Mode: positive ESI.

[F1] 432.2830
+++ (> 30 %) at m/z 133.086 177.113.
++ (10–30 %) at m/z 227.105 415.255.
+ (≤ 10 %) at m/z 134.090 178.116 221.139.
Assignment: Nonaethylene glycol, OCCOCCOCCOCCOCCOCCOCCOCCOCCO or a close isomer (C18H38O10, [M+NH4]+). Class: Organooxygen compounds. Observed at 2.5 min.
Structure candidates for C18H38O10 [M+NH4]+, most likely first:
  Nonaethylene glycol, OCCOCCOCCOCCOCCOCCOCCOCCOCCO 45%
  not listed 55%
Assigned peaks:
  m/z 133.086 C6H13O3+
  m/z 177.113 C8H17O4+
  m/z 227.105 C15H15O2+
  m/z 415.255 C18H39O10+ (loss of NH3)

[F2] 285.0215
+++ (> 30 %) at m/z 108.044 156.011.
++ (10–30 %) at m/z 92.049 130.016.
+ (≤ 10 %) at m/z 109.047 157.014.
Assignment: Sulfachloropyridazine, Nc1ccc(S(=O)(=O)Nc2ccc(Cl)nn2)cc1 or a close isomer (C10H9ClN4O2S, [M+H]+). Class: Benzene and substituted derivatives. Observed at 2.7 min.
Structure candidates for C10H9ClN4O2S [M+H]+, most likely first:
  Sulfachloropyridazine, Nc1ccc(S(=O)(=O)Nc2ccc(Cl)nn2)cc1 45%
  Sulfaclozine, Nc1ccc(S(=O)(=O)Nc2cncc(Cl)n2)cc1 4%
  not listed 51%
Assigned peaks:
  m/z 92.049 C6H6N+
  m/z 108.044 C6H6NO+
  m/z 130.016 C4H5ClN3+
  m/z 156.011 C6H6NO2S+

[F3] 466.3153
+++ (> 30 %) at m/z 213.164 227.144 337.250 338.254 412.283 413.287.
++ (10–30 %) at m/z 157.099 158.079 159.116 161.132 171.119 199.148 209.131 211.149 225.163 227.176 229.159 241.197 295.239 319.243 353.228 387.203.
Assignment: [M+H]+ of C26H43NO6. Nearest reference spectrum glycocholic acid, CC(CCC(=O)NCC(=O)O)C1CCC2C3C(O)CC4CC(O)CCC4(C)C3CC(O)C12C; the fit is partial, so an isomer is as likely. Observed at 3.5 min.
Assigned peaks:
  m/z 159.116 C12H15+
  m/z 161.132 C12H17+
  m/z 199.148 C15H19+
  m/z 209.131 C16H17+
  m/z 211.149 C16H19+
  m/z 213.164 C16H21+
  m/z 225.163 C17H21+
  m/z 229.159 C16H21O+
  m/z 319.243 C24H31+
  m/z 337.250 C24H33O+
  m/z 412.283 C26H38NO3+ (loss of 3 H2O)

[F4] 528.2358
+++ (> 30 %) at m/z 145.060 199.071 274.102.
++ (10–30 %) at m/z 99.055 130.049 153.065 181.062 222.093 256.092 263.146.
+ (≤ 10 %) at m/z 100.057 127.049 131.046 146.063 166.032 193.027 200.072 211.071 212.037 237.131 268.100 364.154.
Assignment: Ion C24H38N3O8S+, likely [M+H]+ of C24H37N3O8S; structure open. Class: Carboxylic acids and derivatives. Observed at 3.6 min.
Structure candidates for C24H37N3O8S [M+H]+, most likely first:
  CC(C)(C)c1cc(S(=O)CC(NC(=O)CCC(N)C(=O)O)C(=O)NCC(=O)O)cc(C(C)(C)C)c1O (in silico) 21%
  not listed 79%
Assigned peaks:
  m/z 99.055 C4H7N2O+
  m/z 127.049 C5H7N2O2+
  m/z 130.049 C5H8NO3+
  m/z 131.046 C4H7N2O3+
  m/z 145.060 C5H9N2O3+
  m/z 153.065 C7H9N2O2+
  m/z 166.032 C8H8NOS+
  m/z 199.071 C8H11N2O4+
  m/z 211.071 C9H11N2O4+
  m/z 212.037 C9H10NO3S+
  m/z 222.093 C12H16NOS+
  m/z 256.092 C10H14N3O5+
  m/z 263.146 C16H23OS+
  m/z 274.102 C10H16N3O6+

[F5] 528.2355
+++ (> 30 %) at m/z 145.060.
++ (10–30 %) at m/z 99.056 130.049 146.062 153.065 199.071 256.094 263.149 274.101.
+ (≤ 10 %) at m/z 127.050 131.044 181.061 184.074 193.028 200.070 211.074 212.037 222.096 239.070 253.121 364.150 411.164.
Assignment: Ion C24H38N3O8S+, likely [M+H]+ of C24H37N3O8S; structure open. Class: Carboxylic acids and derivatives. Observed at 3.6 min.
Structure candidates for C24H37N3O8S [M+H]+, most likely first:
  CC(C)(C)c1cc(S(=O)CC(NC(=O)CCC(N)C(=O)O)C(=O)NCC(=O)O)cc(C(C)(C)C)c1O (in silico) 21%
  not listed 79%
Assigned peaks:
  m/z 99.056 C4H7N2O+
  m/z 127.050 C5H7N2O2+
  m/z 130.049 C5H8NO3+
  m/z 131.044 C4H7N2O3+
  m/z 145.060 C5H9N2O3+
  m/z 153.065 C7H9N2O2+
  m/z 181.061 C8H9N2O3+
  m/z 199.071 C8H11N2O4+
  m/z 212.037 C9H10NO3S+
  m/z 263.149 C12H23O6+

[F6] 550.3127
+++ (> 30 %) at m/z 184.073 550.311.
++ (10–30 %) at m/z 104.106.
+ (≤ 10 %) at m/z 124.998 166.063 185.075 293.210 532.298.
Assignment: Composition C26H49NO9P+; not identified further. Class: Glycerophospholipids. Observed at 3.9 min.
Assigned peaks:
  m/z 104.106 C5H14NO+
  m/z 124.998 C2H6O4P+
  m/z 166.063 C5H13NO3P+
  m/z 293.210 C18H29O3+
  m/z 532.298 C26H47NO8P+ (loss of H2O)
  m/z 550.311 C26H49NO9P+ precursor

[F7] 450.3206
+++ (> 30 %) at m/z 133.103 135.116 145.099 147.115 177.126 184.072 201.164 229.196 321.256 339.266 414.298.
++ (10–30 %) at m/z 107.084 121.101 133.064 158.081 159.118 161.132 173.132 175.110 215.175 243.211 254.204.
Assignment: [M+H]+ of C26H43NO5. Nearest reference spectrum Glycoursodeoxycholic acid, C1CC2(C)C(C(C)CCC(=O)NCC(=O)O)CCC2C2C(O)CC3CC(O)CCC3(C)C12; the fit is partial, so an isomer is as likely. The isomer glycodeoxycholic acid (CC(CCC(=O)NCC(=O)O)C1CCC2C3CCC4CC(O)CCC4(C)C3CC(O)C12C) fits about as well. Class: Lipids and lipid-like molecules > Steroids and steroid derivatives. Observed at 4.2 min.
Assigned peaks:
  m/z 121.101 C9H13+
  m/z 135.116 C10H15+
  m/z 147.115 C11H15+
  m/z 158.081 C7H12NO3+
  m/z 161.132 C12H17+
  m/z 173.132 C13H17+
  m/z 175.110 C12H15O+
  m/z 177.126 C12H17O+
  m/z 201.164 C15H21+
  m/z 243.211 C18H27+
  m/z 321.256 C24H33+
  m/z 339.266 C24H35O+
  m/z 414.298 C26H40NO3+ (loss of 2 H2O)

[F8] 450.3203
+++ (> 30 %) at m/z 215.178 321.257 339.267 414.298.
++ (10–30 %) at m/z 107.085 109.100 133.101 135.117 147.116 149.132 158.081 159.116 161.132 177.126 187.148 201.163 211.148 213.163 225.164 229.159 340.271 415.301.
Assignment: Glycoursodeoxycholic acid, CC(CCC(=O)NCC(=O)O)C1CCC2C3C(O)CC4CC(O)CCC4(C)C3CCC12C or a close isomer (C26H43NO5, [M+H]+). Class: Steroids and steroid derivatives. Observed at 4.2 min.
Structure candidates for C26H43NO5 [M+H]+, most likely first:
  Glycoursodeoxycholic acid, CC(CCC(=O)NCC(=O)O)C1CCC2C3C(O)CC4CC(O)CCC4(C)C3CCC12C 41%
  glycodeoxycholic acid, CC(CCC(=O)NCC(=O)O)C1CCC2C3CCC4CC(O)CCC4(C)C3CC(O)C12C 3%
  not listed 56%
Assigned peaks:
  m/z 107.085 C8H11+
  m/z 109.100 C8H13+
  m/z 133.101 C10H13+
  m/z 135.117 C10H15+
  m/z 147.116 C11H15+
  m/z 149.132 C11H17+
  m/z 158.081 C7H12NO3+
  m/z 159.116 C12H15+
  m/z 161.132 C12H17+
  m/z 177.126 C12H17O+
  m/z 187.148 C14H19+
  m/z 201.163 C15H21+
  m/z 211.148 C16H19+
  m/z 213.163 C16H21+
  m/z 215.178 C16H23+
  m/z 225.164 C17H21+
  m/z 229.159 C16H21O+
  m/z 321.257 C24H33+
  m/z 339.267 C24H35O+
  m/z 414.298 C26H40NO3+ (loss of 2 H2O)

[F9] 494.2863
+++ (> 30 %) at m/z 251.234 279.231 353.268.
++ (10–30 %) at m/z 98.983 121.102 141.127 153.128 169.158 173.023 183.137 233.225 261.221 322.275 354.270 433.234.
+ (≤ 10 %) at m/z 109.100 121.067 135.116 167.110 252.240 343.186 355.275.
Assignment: Composition C23H45NO8P+; not identified further. Class: Glycerophospholipids. Observed at 4.6 min.
Assigned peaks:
  m/z 98.983 H4O4P+
  m/z 109.100 C8H13+
  m/z 121.102 C9H13+
  m/z 135.116 C10H15+
  m/z 141.127 C9H17O+
  m/z 153.128 C10H17O+
  m/z 169.158 C11H21O+
  m/z 183.137 C11H19O2+
  m/z 233.225 C17H29+
  m/z 251.234 C17H31O+
  m/z 261.221 C18H29O+
  m/z 279.231 C18H31O2+
  m/z 322.275 C20H36NO2+
  m/z 343.186 C14H32O7P+
  m/z 353.268 C21H37O4+
  m/z 433.234 C21H38O7P+ (loss of C2H7NO)

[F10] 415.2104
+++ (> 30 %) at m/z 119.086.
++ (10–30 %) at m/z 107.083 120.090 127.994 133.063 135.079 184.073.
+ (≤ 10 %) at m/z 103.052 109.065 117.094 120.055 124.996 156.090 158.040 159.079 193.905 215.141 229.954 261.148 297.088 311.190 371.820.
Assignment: Composition C24H31O6+; not identified further. Observed at 4.7 min.
Assigned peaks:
  m/z 109.065 C7H9O+
  m/z 119.086 C9H11+
  m/z 135.079 C9H11O+
  m/z 159.079 C11H11O+
  m/z 215.141 C15H19O+
  m/z 261.148 C16H21O3+

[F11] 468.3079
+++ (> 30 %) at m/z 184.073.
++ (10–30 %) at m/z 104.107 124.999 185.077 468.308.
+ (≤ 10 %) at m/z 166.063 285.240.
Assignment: Level 3: LPC 14:0 | C22H46NO7P | [M+H]+. Observed at 5.0 min.
Assigned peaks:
  m/z 104.107 C5H14NO+
  m/z 124.999 C2H6O4P+
  m/z 166.063 C5H13NO3P+
  m/z 285.240 C17H33O3+
  m/z 468.308 C22H47NO7P+ precursor

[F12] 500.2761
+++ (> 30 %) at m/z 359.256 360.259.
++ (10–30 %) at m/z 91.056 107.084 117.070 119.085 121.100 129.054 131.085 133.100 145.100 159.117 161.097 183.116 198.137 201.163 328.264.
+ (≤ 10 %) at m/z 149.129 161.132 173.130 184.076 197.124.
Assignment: Composition C25H43NO7P+; not identified further. Class: Glycerophospholipids. Observed at 5.1 min.
Assigned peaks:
  m/z 107.084 C8H11+
  m/z 117.070 C9H9+
  m/z 119.085 C9H11+
  m/z 121.100 C9H13+
  m/z 129.054 C6H9O3+
  m/z 131.085 C10H11+
  m/z 133.100 C10H13+
  m/z 145.100 C11H13+
  m/z 159.117 C12H15+
  m/z 161.097 C11H13O+
  m/z 161.132 C12H17+
  m/z 183.116 C14H15+
  m/z 201.163 C15H21+
  m/z 328.264 C22H34NO+
  m/z 359.256 C23H35O3+

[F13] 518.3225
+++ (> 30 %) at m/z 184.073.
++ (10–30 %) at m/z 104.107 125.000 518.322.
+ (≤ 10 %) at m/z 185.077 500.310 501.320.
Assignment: Fragments are those of a lysophosphatidylcholine. Mass fits LPC 18:3, C26H48NO7P, as [M+H]+. Observed at 5.2 min.
Assigned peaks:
  m/z 104.107 C5H14NO+
  m/z 125.000 C2H6O4P+
  m/z 500.310 C26H47NO6P+ (loss of H2O)
  m/z 518.322 C26H49NO7P+ precursor

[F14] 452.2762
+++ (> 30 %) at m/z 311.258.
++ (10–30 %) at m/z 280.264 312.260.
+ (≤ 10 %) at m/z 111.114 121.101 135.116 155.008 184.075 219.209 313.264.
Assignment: Lipid: LPE 16:1 (C21H42NO7P, [M+H]+). Observed at 5.3 min.
Assigned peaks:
  m/z 121.101 C9H13+
  m/z 135.116 C10H15+
  m/z 219.209 C16H27+
  m/z 280.264 C18H34NO+
  m/z 311.258 C19H35O3+

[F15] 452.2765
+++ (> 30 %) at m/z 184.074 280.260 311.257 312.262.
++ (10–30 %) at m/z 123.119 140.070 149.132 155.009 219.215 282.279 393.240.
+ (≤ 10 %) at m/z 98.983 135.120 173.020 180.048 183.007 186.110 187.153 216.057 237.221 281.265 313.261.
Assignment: Composition C21H43NO7P+; not identified further. Observed at 5.4 min.
Assigned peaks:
  m/z 98.983 H4O4P+
  m/z 140.070 C7H10NO2+
  m/z 149.132 C11H17+
  m/z 155.009 C3H8O5P+
  m/z 173.020 C3H10O6P+
  m/z 237.221 C16H29O+
  m/z 280.260 C18H34NO+
  m/z 282.279 C18H36NO+
  m/z 311.257 C19H35O3+
  m/z 393.240 C19H38O6P+ (loss of C2H5NO)

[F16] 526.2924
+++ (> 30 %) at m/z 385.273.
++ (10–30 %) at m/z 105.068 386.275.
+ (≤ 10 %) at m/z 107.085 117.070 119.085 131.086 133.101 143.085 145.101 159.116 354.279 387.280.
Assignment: Level 3: LPE 22:6 | C27H44NO7P | [M+H]+. Observed at 5.6 min.
Assigned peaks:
  m/z 107.085 C8H11+
  m/z 117.070 C9H9+
  m/z 119.085 C9H11+
  m/z 131.086 C10H11+
  m/z 133.101 C10H13+
  m/z 143.085 C11H11+
  m/z 145.101 C11H13+
  m/z 159.116 C12H15+
  m/z 354.279 C24H36NO+
  m/z 385.273 C25H37O3+

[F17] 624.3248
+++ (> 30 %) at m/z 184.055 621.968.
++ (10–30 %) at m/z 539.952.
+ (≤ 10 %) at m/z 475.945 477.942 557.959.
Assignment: No annotation. Observed at 6.9 min.

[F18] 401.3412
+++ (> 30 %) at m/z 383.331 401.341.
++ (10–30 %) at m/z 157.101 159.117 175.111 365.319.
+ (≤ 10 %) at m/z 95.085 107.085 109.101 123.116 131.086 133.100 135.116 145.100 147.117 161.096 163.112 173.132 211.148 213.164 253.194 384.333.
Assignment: Ion C27H45O2+, likely [M+H]+ of C27H44O2; structure open. Class: Steroids and steroid derivatives. Observed at 9.6 min.
Structure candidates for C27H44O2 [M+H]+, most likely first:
  7-Oxocholesterol, CC(C)CCCC(C)C1CCC2C3C(=O)C=C4CC(O)CCC4(C)C3CCC12C 30%
  CC(C)CCCC(C)C1CCC2C3C(C=O)=C4CC(O)CCC4(C)C3CCC12C 5%
  alfacalcidol, C=C1C(=CC=C2CCCC3(C)C2CCC3C(C)CCCC(C)C)CC(O)CC1O 5%
  not listed 60%
Assigned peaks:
  m/z 95.085 C7H11+
  m/z 107.085 C8H11+
  m/z 109.101 C8H13+
  m/z 123.116 C9H15+
  m/z 131.086 C10H11+
  m/z 133.100 C10H13+
  m/z 135.116 C10H15+
  m/z 145.100 C11H13+
  m/z 147.117 C11H15+
  m/z 157.101 C12H13+
  m/z 159.117 C12H15+
  m/z 161.096 C11H13O+
  m/z 163.112 C11H15O+
  m/z 173.132 C13H17+
  m/z 175.111 C12H15O+
  m/z 211.148 C16H19+
  m/z 213.164 C16H21+
  m/z 365.319 C27H41+ (loss of 2 H2O)
  m/z 383.331 C27H43O+ (loss of H2O)
  m/z 401.341 C27H45O2+ precursor

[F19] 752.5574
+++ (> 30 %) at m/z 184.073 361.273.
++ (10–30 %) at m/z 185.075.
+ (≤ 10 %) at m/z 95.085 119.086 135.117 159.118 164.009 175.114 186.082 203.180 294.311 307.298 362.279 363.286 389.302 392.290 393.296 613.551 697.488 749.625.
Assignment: Composition C41H80NNaO7P+; not identified further. Another ion of the same compound would help confirm this. Observed at 9.8 min.
Assigned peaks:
  m/z 95.085 C7H11+
  m/z 119.086 C9H11+
  m/z 135.117 C10H15+
  m/z 203.180 C15H23+
  m/z 361.273 C23H37O3+
  m/z 613.551 C39H74NaO3+

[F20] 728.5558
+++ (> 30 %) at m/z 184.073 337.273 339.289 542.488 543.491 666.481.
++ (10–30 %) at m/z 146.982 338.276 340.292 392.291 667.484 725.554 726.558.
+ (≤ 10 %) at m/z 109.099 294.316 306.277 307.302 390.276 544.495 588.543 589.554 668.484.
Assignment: Composition C41H79NO7P+; not identified further. Class: Glycerophospholipids. Observed at 10.9 min.
Assigned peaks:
  m/z 294.316 C20H40N+
  m/z 306.277 C20H36NO+
  m/z 337.273 C21H37O3+
  m/z 339.289 C21H39O3+
  m/z 588.543 C35H75NO3P+
  m/z 589.554 C39H73O3+
  m/z 666.481 C38H69NO6P+ (loss of C3H10O)

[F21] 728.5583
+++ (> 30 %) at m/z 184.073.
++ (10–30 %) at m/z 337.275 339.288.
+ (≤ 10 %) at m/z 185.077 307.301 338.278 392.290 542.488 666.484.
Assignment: Composition C41H79NO7P+; not identified further. Class: Glycerophospholipids. Observed at 11.0 min.
Assigned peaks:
  m/z 307.301 C21H39O+
  m/z 339.288 C21H39O3+
  m/z 392.290 C20H43NO4P+
  m/z 666.484 C38H69NO6P+ (loss of C3H10O)

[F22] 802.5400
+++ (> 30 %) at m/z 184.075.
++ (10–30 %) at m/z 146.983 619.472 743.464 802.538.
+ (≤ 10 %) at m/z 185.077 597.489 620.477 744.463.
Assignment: Composition C44H78NNaO8P+; not identified further. Observed at 11.5 min.
Assigned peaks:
  m/z 146.983 C4H4O4P+
  m/z 743.464 C41H69NaO8P+ (loss of C3H9N)
  m/z 802.538 C44H78NNaO8P+ precursor

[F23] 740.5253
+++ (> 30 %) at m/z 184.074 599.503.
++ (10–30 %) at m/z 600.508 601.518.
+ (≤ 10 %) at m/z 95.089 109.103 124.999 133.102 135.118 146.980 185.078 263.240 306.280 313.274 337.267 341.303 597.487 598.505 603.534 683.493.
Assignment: Composition C41H75NO8P+; not identified further. Class: Glycerophospholipids. Observed at 11.7 min.
Assigned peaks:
  m/z 124.999 C2H6O4P+
  m/z 135.118 C10H15+
  m/z 306.280 C20H36NO+
  m/z 313.274 C19H37O3+
  m/z 341.303 C21H41O3+
  m/z 599.503 C39H67O4+
  m/z 600.508 C35H71NO4P+
  m/z 601.518 C39H69O4+
  m/z 603.534 C39H71O4+
  m/z 683.493 C39H72O7P+ (loss of C2H3NO)

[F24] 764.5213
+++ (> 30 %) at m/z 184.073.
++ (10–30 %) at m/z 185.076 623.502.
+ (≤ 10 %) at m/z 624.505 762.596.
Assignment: Composition C43H75NO8P+; not identified further. Class: Glycerophospholipids. Observed at 12.0 min.
Assigned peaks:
  m/z 623.502 C41H67O4+

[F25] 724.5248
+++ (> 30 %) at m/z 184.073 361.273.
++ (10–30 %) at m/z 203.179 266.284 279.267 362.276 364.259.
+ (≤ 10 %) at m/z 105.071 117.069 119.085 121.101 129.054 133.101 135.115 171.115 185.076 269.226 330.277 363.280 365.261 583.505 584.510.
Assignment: Composition C41H75NO7P+; not identified further. Observed at 12.4 min.
Assigned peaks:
  m/z 105.071 C8H9+
  m/z 117.069 C9H9+
  m/z 119.085 C9H11+
  m/z 121.101 C9H13+
  m/z 129.054 C6H9O3+
  m/z 133.101 C10H13+
  m/z 135.115 C10H15+
  m/z 171.115 C13H15+
  m/z 203.179 C15H23+
  m/z 266.284 C18H36N+
  m/z 269.226 C20H29+
  m/z 279.267 C19H35O+
  m/z 330.277 C22H36NO+
  m/z 361.273 C23H37O3+
  m/z 583.505 C39H67O3+
  m/z 584.510 C35H71NO3P+

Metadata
Species: Homo sapiens
Acquired on: maXis
Sample: material: gastrointestinal mucosal biopsy or stool; method: organic extract, maXis
Title: Human dataset
Keywords: Human, Gastrointestinal tract
